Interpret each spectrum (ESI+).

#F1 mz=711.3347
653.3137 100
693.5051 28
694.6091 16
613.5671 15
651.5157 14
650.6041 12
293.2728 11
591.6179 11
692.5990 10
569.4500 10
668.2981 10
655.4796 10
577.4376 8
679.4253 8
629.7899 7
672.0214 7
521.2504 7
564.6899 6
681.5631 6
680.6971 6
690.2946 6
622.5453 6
Unknown. tR 28.2 min.

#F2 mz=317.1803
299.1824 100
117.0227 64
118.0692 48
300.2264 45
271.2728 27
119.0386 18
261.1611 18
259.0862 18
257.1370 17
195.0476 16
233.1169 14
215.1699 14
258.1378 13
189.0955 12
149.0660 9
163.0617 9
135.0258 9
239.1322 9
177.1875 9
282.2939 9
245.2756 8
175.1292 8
Not annotated. tR 17.5 min.

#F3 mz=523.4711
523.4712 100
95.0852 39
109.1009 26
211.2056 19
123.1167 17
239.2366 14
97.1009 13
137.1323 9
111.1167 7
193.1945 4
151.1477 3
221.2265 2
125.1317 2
The ion is C33H63O4+. Class: Glycerolipids. tR 71.8 min.
Assigned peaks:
523.4712: C33H63O4+ precursor
239.2366: C16H31O+
221.2265: C16H29+
211.2056: C14H27O+
193.1945: C14H25+
151.1477: C11H19+
137.1323: C10H17+
125.1317: C9H17+
123.1167: C9H15+
111.1167: C8H15+
109.1009: C8H13+
97.1009: C7H13+
95.0852: C7H11+

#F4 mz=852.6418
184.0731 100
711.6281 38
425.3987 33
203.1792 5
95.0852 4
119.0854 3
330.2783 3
The ion is C49H91NO8P+. Class: Glycerophospholipids. tR 64.6 min.
Assigned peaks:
711.6281: C47H83O4+
425.3987: C27H53O3+
203.1792: C15H23+
184.0731: C5H15NO4P+

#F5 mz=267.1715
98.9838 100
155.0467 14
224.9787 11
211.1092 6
[M+H]+ of C12H27O4P: Tributyl phosphate, CCCCOP(=O)(OCCCC)OCCCC. Class: Organic phosphoric acids and derivatives. tR 13.2 min.
Assigned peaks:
211.1092: C8H20O4P+ from *OP(=O)(OCCCC)OCCCC
155.0467: C4H12O4P+
98.9838: H4O4P+
Possible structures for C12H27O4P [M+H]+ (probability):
91% Tributyl phosphate, CCCCOP(=O)(OCCCC)OCCCC
9% not listed

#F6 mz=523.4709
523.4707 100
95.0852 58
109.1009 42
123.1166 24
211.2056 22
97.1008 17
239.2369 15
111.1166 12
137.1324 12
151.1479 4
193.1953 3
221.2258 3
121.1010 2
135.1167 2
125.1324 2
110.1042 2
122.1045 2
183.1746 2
The ion is C33H63O4+. Class: Glycerolipids. tR 69.6 min.
Assigned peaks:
523.4707: C33H63O4+ precursor
239.2369: C16H31O+
221.2258: C16H29+
211.2056: C14H27O+
193.1953: C14H25+
151.1479: C11H19+
137.1324: C10H17+
123.1166: C9H15+
111.1166: C8H15+
109.1009: C8H13+
97.1008: C7H13+
95.0852: C7H11+

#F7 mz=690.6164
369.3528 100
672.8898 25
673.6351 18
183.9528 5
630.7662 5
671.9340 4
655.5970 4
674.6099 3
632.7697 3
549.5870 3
[M+NH4]+ of CE 20:4, C47H76O2 (rule-based lipid annotation). tR 72.2 min.
Assigned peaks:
369.3528: C27H45+

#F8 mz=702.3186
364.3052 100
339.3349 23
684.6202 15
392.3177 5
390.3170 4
Level 4: C37H41F2N7O5 | [M+H]+. tR 59.9 min.

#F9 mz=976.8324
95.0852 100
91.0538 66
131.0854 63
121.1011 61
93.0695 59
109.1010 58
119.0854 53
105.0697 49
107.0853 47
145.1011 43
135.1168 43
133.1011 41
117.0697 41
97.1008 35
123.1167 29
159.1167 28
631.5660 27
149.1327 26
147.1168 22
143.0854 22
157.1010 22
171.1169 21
Best ion formula, uncertain: C63H110NO6+. tR 70.8 min.
Assigned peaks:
631.5660: C41H75O4+
171.1169: C13H15+
159.1167: C12H15+
157.1010: C12H13+
149.1327: C11H17+
147.1168: C11H15+
145.1011: C11H13+
143.0854: C11H11+
135.1168: C10H15+
133.1011: C10H13+
131.0854: C10H11+
123.1167: C9H15+
121.1011: C9H13+
119.0854: C9H11+
117.0697: C9H9+
109.1010: C8H13+
107.0853: C8H11+
105.0697: C8H9+
97.1008: C7H13+
95.0852: C7H11+
93.0695: C7H9+
91.0538: C7H7+

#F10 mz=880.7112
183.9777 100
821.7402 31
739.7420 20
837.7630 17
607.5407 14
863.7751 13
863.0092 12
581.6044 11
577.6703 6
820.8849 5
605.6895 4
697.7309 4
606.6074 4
[M+Na]+ of PC O-42:1, C50H100NO7P. This ion alone may not settle the call. tR 67.7 min.
Assigned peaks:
607.5407: C35H76O5P+

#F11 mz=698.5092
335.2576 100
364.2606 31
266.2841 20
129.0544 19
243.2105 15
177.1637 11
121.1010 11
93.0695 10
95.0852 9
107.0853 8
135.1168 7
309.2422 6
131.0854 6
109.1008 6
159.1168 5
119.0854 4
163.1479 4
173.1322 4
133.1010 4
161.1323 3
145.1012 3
The ion is C39H73NO7P+. Class: Glycerophospholipids. tR 54.7 min.
Assigned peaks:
364.2606: C18H39NO4P+
335.2576: C21H35O3+
309.2422: C19H33O3+
266.2841: C18H36N+
243.2105: C18H27+
177.1637: C13H21+
163.1479: C12H19+
159.1168: C12H15+
135.1168: C10H15+
131.0854: C10H11+
129.0544: C6H9O3+
121.1010: C9H13+
119.0854: C9H11+
109.1008: C8H13+
107.0853: C8H11+
95.0852: C7H11+
93.0695: C7H9+

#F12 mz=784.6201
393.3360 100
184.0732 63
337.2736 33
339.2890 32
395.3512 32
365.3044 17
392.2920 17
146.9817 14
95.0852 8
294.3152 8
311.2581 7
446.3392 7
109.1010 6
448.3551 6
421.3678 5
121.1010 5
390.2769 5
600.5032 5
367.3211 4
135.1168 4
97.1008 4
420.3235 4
The ion is C45H87NO7P+. Class: Glycerophospholipids. tR 64.2 min.
Assigned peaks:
448.3551: C24H51NO4P+
446.3392: C24H49NO4P+
421.3678: C27H49O3+
420.3235: C22H47NO4P+
395.3512: C25H47O3+
393.3360: C25H45O3+
392.2920: C20H43NO4P+
390.2769: C20H41NO4P+
367.3211: C23H43O3+
365.3044: C23H41O3+
339.2890: C21H39O3+
337.2736: C21H37O3+
311.2581: C19H35O3+
294.3152: C20H40N+
184.0732: C5H15NO4P+
135.1168: C10H15+
121.1010: C9H13+
109.1010: C8H13+
97.1008: C7H13+
95.0852: C7H11+

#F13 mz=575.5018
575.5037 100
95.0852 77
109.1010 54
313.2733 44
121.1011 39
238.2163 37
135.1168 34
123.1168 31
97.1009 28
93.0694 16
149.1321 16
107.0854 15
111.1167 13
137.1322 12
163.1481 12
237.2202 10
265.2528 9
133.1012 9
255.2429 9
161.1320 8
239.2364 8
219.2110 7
C37H67O4+; most likely C37H68O5 as [M+H-H2O]+. No structure assigned. Class: Glycerolipids. tR 46.2 min.
Assigned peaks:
575.5037: C37H67O4+ precursor
313.2733: C19H37O3+
265.2528: C18H33O+
239.2364: C16H31O+
237.2202: C16H29O+
219.2110: C16H27+
163.1481: C12H19+
161.1320: C12H17+
149.1321: C11H17+
137.1322: C10H17+
135.1168: C10H15+
133.1012: C10H13+
123.1168: C9H15+
121.1011: C9H13+
111.1167: C8H15+
109.1010: C8H13+
107.0854: C8H11+
97.1009: C7H13+
95.0852: C7H11+
93.0694: C7H9+

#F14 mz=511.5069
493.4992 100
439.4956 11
The ion is C33H67O3+. tR 65.0 min.
Assigned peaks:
493.4992: C33H65O2+ loss of H2O

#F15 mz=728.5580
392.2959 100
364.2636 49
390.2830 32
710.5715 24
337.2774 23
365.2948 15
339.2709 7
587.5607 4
The ion is C41H79NO7P+. Class: Glycerophospholipids. tR 59.0 min.
Assigned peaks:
392.2959: C27H38NO+
364.2636: C25H34NO+
337.2774: C24H35N+•

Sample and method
Organism or sample type: Homo sapiens
MS platform: LTQ Orbitrap Velos
Study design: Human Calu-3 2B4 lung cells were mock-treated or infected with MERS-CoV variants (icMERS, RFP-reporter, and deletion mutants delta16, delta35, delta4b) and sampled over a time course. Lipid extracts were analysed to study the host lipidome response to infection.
This injection: treatment: MERS-CoV delta16 mutant infection; material: Calu-3 2B4 cells; time: 3 hours; method: lipidomics, positive mode
Data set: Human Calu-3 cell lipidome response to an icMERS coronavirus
